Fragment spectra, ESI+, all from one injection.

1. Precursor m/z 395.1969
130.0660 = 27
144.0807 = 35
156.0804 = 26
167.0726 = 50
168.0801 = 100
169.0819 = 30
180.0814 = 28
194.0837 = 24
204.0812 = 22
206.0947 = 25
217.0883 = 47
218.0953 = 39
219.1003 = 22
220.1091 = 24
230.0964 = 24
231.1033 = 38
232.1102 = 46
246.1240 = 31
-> Fragments: 232.1102 C17H14N+, 218.0953 C16H12N+, 168.0801 C12H10N+. C23H26N2O4, seen as [M+H]+. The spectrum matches Akuammiline, CC=C1CN2CCC34C(=Nc5ccccc53)C2CC1C4(COC(C)=O)C(=O)OC (MSI level 2). A positional isomer or stereoisomer could give the same spectrum. Belongs to Alkaloids and derivatives > Corynanthean-type alkaloids.

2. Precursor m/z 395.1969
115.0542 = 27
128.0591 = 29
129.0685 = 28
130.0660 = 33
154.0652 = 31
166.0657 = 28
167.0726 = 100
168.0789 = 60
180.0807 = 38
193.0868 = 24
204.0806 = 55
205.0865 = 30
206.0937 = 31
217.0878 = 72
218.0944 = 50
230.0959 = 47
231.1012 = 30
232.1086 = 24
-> Assigned ions: 230.0959 C17H12N+, 218.0944 C16H12N+, 204.0806 C15H10N+, 180.0807 C13H10N+, 154.0652 C11H8N+, 130.0660 C9H8N+. [M+H]+ of Akuammiline (C23H26N2O4); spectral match. CC=C1CN2CCC34C(=Nc5ccccc53)C2CC1C4(COC(C)=O)C(=O)OC A positional isomer or stereoisomer could give the same spectrum. Compound class: Corynanthean-type alkaloids.

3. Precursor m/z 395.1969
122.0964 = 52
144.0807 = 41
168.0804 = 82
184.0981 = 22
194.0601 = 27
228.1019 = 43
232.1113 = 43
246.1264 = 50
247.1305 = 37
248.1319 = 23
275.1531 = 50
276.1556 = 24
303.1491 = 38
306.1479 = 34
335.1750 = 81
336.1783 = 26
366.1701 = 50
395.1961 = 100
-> Neutral losses: C2H4O2 (acetic acid) to 335.1750. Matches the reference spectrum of Akuammiline. Formula C23H26N2O4, ion [M+H]+, structure c1ccc2c(c1)N=C1C3CC4C(=CC)CN3CCC12C4(COC(C)=O)C(=O)OC. Regioisomers cannot be ruled out by MS2. Belongs to Alkaloids and derivatives / Corynanthean-type alkaloids.

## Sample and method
Study design: A reference library of tandem mass spectra of 172 purified monoterpene indole alkaloids was recorded on an LC-ESI-QTOF instrument. Each run is one pure compound, and the library is used for dereplication and molecular networking. There is no experimental group comparison.
Material: pure compound standard: Akuammiline
Run type: standard
Extract: methanol
Method: LC-ESI-QTOF positive mode, C18, MS/MS 30/50/70 eV
Data set: MetaboLights MTBLS142 - GNPS Collected tandem mass spectrometry data on monoterpene indole alkaloids from natural product chemistry research
